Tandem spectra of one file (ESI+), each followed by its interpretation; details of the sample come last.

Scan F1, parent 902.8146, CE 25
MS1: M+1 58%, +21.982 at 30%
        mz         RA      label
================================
   81.0701        130    C6H9+
   83.0856         60   C6H11+
   95.0858        109   C7H11+
   97.1012         65   C7H13+
  109.1011         98   C8H13+
  111.1167         35
  121.1006         50   C9H13+
  123.1161         49   C9H15+
  135.1166         51  C10H15+
  247.2421         50  C18H31+
  265.2509         71
  293.2140         41
  301.2115         65
  301.2457         43
  327.1033         34
  575.5024         75 C37H67O4+
  601.5217        145 C39H69O4+
  602.5170        116 C38H68NO4+
  603.5336       1000 C39H71O4+
  604.5399         67
  605.5502        223 C39H73O4+
  629.5416         70
-> Lipid: TG 54:3 (C57H104O6, [M+NH4]+). Observed at 0.8 min.

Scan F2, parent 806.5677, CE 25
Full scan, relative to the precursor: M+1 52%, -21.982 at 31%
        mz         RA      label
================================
   86.0967         38
  184.0730       1000 C5H15NO4P+
  806.5669         49 C46H81NO8P+ (precursor)
-> PC 38:6, C46H80NO8P, [M+H]+; phosphatidylcholine by its class-specific fragments. Observed at 0.8 min.

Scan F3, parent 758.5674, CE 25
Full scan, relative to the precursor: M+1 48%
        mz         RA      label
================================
   86.0967         40
  184.0730       1000 C5H15NO4P+
  299.0595         40
  758.5639         54 C42H81NO8P+ (precursor)
-> [M+H]+ of PC 34:2, C42H80NO8P (rule-based lipid annotation). Observed at 0.8 min.

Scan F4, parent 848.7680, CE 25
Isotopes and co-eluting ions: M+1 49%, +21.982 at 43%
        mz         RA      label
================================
   81.0701         80    C6H9+
   83.0859         58   C6H11+
   85.1011         41   C6H13+
   95.0856        113   C7H11+
  109.1015         69   C8H13+
  110.9552         37
  123.1161         54   C9H15+
  144.9197         44
  184.0736         38
  208.1435         34
  239.2362         68 C16H31O+
  263.2369         37
  301.2061         80
  301.2453         70
  501.4616         41
  549.4878        192 C35H65O4+
  551.5019        435 C35H67O4+
  575.5023       1000 C37H67O4+
  577.5154        169
  603.5286         49
-> Level 3: TG 50:2 | C53H98O6 | [M+NH4]+. Observed at 0.8 min.

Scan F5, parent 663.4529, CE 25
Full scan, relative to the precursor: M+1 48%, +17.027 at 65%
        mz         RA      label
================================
  341.3025         47
  342.3067         47
  439.2019        222 C26H32O4P+
  495.2646       1000 C30H40O4P+
  551.3272        780 C34H48O4P+
  607.3903        399 C38H56O4P+
  663.4543        106 C42H64O4P+ (precursor)
-> [M+H]+ of Tris(2,4-di-tert-butylphenyl)phosphate (C42H63O4P); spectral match. CC(C)(C)c1cc(C(C)(C)C)ccc1OP(=O)(Oc1ccc(C(C)(C)C)cc1C(C)(C)C)Oc1ccc(C(C)(C)C)cc1C(C)(C)C. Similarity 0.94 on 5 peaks. Observed at 0.9 min.

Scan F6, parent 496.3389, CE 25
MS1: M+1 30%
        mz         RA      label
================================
   86.0966         69  C5H12N+
   89.0603        109
  104.1071        709 C5H14NO+
  126.0221        166
  133.0860        100
  184.0728       1000 C5H15NO4P+
  226.9352        121
  227.1428         61 C16H19O+
  253.1581         54 C18H21O+
  283.1747         81
  301.2108         79
  301.2463         57
  317.2262         95
  335.2362        432 C17H36O4P+
  353.2464        168 C17H38O5P+
  376.9536         48
  385.3065         45
  440.2061         45
  460.2509        132
  478.2575        143
  478.3317        149 C24H49NO6P+
  496.3386        361 C24H51NO7P+ (precursor)
-> Fragments are those of a lysophosphatidylcholine. Mass fits LPC 16:0, C24H50NO7P, as [M+H]+. Observed at 0.9 min.

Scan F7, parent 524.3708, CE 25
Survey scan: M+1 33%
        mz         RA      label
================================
   89.0598        159
  104.1072        793 C5H14NO+
  144.0933        170
  184.0737       1000 C5H15NO4P+
  301.2060        280
  301.2449        309
  327.2064        177
  360.6544        176
  474.1360        160
  495.8352        354
  496.8353        238
  506.3627        185 C26H53NO6P+
  524.3746        284 C26H55NO7P+ (precursor)
-> Level 3: LPC 18:0 | C26H54NO7P | [M+H]+. The spectrum gives chain length, not branching or attachment site. Observed at 0.9 min.

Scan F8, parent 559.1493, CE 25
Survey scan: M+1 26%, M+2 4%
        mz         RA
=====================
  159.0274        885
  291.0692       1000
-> Composition C20H24N8NaO10+; not identified further. This ion alone may not settle the call. Estimated probability 0.96. Observed at 1.0 min.

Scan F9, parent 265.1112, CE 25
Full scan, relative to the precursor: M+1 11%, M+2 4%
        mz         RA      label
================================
  122.0712       1000  C6H8N3+
  144.0475        270 C6H10NOS+
-> Composition C12H17N4OS+; not identified further. Likely class: Diazines. Estimated probability 1.00. Observed at 1.1 min.

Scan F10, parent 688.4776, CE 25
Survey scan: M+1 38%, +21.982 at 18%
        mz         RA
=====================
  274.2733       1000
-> No annotation. Observed at 1.3 min.

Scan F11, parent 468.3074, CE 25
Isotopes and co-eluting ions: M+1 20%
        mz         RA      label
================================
   86.0969         52  C5H12N+
  104.1072        574 C5H14NO+
  184.0729       1000 C5H15NO4P+
  397.3091         46 C20H46O5P+
  450.2970        109 C22H45NO6P+
  468.3078        306 C22H47NO7P+ (precursor)
-> Level 3: LPC 14:0 | C22H46NO7P | [M+H]+. Observed at 1.5 min.

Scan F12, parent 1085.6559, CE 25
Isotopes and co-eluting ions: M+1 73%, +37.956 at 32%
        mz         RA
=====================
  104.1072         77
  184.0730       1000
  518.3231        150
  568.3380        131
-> Unknown. Observed at 1.5 min.

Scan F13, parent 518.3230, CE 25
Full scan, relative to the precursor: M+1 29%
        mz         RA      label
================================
   86.0968         39
  104.1072        163 C5H14NO+
  184.0730       1000 C5H15NO4P+
  500.3120         40
  518.3234         99 C26H49NO7P+ (precursor)
-> lysophosphatidylcholine; LPC 18:3; C26H48NO7P; [M+H]+. Co-elutes with F12, which gives this ion as a fragment: possibly formed in the source. Observed at 1.5 min.

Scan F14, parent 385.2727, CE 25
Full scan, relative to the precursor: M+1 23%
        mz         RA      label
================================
   79.0547        428    C6H7+
   81.0703        345    C6H9+
   91.0545        462    C7H7+
   93.0702        477    C7H9+
   95.0858        283   C7H11+
  105.0700        297    C8H9+
  107.0857        236   C8H11+
  109.1013         90   C8H13+
  117.0699        187    C9H9+
  119.0855        296   C9H11+
  121.1012        152   C9H13+
  129.0697         88   C10H9+
  131.0854        249  C10H11+
  133.1010        191  C10H13+
  135.1165         57  C10H15+
  143.0853         83  C11H11+
  145.1009        173  C11H13+
  147.1165        102  C11H15+
  157.1009         75  C12H13+
  159.1165        106  C12H15+
  171.1164         61  C13H15+
  385.2726       1000 C25H37O3+ (precursor)
-> Composition C25H37O3+; not identified further. Estimated probability 1.00. Observed at 1.6 min.

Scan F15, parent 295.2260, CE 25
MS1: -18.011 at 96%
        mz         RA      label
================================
   81.0704        271    C6H9+
   93.0700        245    C7H9+
   95.0492        103   C6H7O+
   95.0859        188   C7H11+
   99.0805        138  C6H11O+
  107.0855        210   C8H11+
  109.1012        151   C8H13+
  119.0854        151   C9H11+
  121.1007        192   C9H13+
  133.0648        112   C9H9O+
  133.1009        175  C10H13+
  135.1164        161  C10H15+
  147.1164        118  C11H15+
  149.1321        175  C11H17+
  151.1114        411 C10H15O+
  161.1322        158  C12H17+
  179.1426        446 C12H19O+
  231.2101        133  C17H27+
  241.1944        110  C18H25+
  259.2047        146
  277.2155       1000 C18H29O2+
  295.2253        146 C18H31O3+ (precursor)
-> Likely formula C18H30O3 ([M+H]+, ion C18H31O3+). Estimated probability 0.89. Observed at 1.6 min.

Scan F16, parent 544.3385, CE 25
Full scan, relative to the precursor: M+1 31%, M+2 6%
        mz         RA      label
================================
   86.0968         37
  104.1071         53 C5H14NO+
  184.0728       1000 C5H15NO4P+
  544.3388         43 C28H51NO7P+ (precursor)
-> Lipid: LPC 20:4 (C28H50NO7P, [M+H]+). Double-bond position and branching are not determined. Observed at 1.6 min.

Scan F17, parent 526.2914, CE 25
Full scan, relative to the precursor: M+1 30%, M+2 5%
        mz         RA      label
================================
   79.0547         57    C6H7+
   81.0705         50    C6H9+
   91.0546         61    C7H7+
   93.0702         68    C7H9+
   95.0858         41   C7H11+
  105.0700         39
  107.0859         36
  117.0699         34
  119.0854         50   C9H11+
  121.1014         34
  131.0854         41  C10H11+
  133.1011         33
  145.1008         34
  385.2727       1000
-> LPE 22:6, C27H44NO7P, [M+H]+; lysophosphatidylethanolamine by its class-specific fragments. The chain is known only by its carbons and double bonds. Observed at 1.6 min.

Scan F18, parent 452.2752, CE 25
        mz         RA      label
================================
  155.0099         42 C3H8O5P+
  280.2627         55 C18H34NO+
  311.2570       1000
-> [M+H]+ of LPE 16:1, C21H42NO7P (rule-based lipid annotation). Observed at 1.6 min.

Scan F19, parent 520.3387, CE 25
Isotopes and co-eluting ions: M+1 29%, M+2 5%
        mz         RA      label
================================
   86.0967         31
  104.1071         54 C5H14NO+
  184.0729       1000 C5H15NO4P+
  520.3385         46 C26H51NO7P+ (precursor)
-> Level 3: LPC 18:2 | C26H50NO7P | [M+H]+. Observed at 1.6 min.

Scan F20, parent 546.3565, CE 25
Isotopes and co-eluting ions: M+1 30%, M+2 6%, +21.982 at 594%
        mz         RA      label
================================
   86.0968         33
  104.1071         44 C5H14NO+
  184.0730       1000 C5H15NO4P+
  185.0764         84
  186.0773         56
-> Lipid: LPC 20:3 (C28H52NO7P, [M+H]+). Observed at 1.7 min.

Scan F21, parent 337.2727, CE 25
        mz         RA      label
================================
   79.0547         49    C6H7+
   81.0703        250    C6H9+
   83.0859        114   C6H11+
   91.0545         31    C7H7+
   93.0701         68    C7H9+
   95.0858        233   C7H11+
   97.1014         73   C7H13+
  105.0701         30    C8H9+
  107.0856         64   C8H11+
  109.1013        118   C8H13+
  116.0528         59
  119.0855         37   C9H11+
  121.1012         63   C9H13+
  123.1168         74   C9H15+
  133.1010         57  C10H13+
  135.1166         44  C10H15+
  137.1322         32  C10H17+
  147.1166         39  C11H15+
  149.1323         31  C11H17+
  161.1320         39  C12H17+
  263.2362         34 C18H31O+
  337.2727       1000 C21H37O3+ (precursor)
-> Composition C21H37O3+; not identified further. Estimated probability 1.00. Observed at 1.8 min.

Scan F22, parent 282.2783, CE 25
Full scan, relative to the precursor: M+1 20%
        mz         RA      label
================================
   79.0546          9    C6H7+
   81.0704         17    C6H9+
   83.0860         19   C6H11+
   85.1016          6   C6H13+
   86.0603          6  C4H8NO+
   93.0704         12    C7H9+
   95.0858         21   C7H11+
   97.1014         12   C7H13+
  107.0855          9   C8H11+
  109.1016         12   C8H13+
  111.1168          5   C8H15+
  121.1010         15   C9H13+
  123.1170          6   C9H15+
  135.1164          9  C10H15+
  211.2051          6 C14H27O+
  252.2679        110 C17H34N+
  264.2679         76 C18H34N+
  265.2516         11
  282.2783       1000 C18H36NO+ (precursor)
-> Composition C18H36NO+; not identified further. Estimated probability 1.00. Observed at 1.8 min.

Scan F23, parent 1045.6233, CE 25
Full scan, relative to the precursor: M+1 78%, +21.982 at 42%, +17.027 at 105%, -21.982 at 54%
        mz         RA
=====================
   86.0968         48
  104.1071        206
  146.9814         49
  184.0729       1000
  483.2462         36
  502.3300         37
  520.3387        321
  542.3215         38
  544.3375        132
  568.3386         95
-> Unassigned. Observed at 1.8 min.

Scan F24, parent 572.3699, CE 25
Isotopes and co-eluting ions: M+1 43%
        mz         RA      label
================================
   86.0967         33
  184.0728       1000 C5H15NO4P+
  572.3644         36
-> lysophosphatidylcholine; LPC 22:4; C30H54NO7P; [M+H]+. Observed at 1.9 min.

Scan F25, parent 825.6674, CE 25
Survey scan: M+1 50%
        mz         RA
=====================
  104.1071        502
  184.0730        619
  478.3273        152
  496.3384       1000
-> Unknown. Observed at 1.9 min.

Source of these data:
Species: Mus musculus
Instrument: Thermo Q Exactive Plus Orbitrap
Material: liver
Genotype: wild type
Method: positive mode, reversed phase C18
Treatment: 24 h fasting, no NAC
Sample: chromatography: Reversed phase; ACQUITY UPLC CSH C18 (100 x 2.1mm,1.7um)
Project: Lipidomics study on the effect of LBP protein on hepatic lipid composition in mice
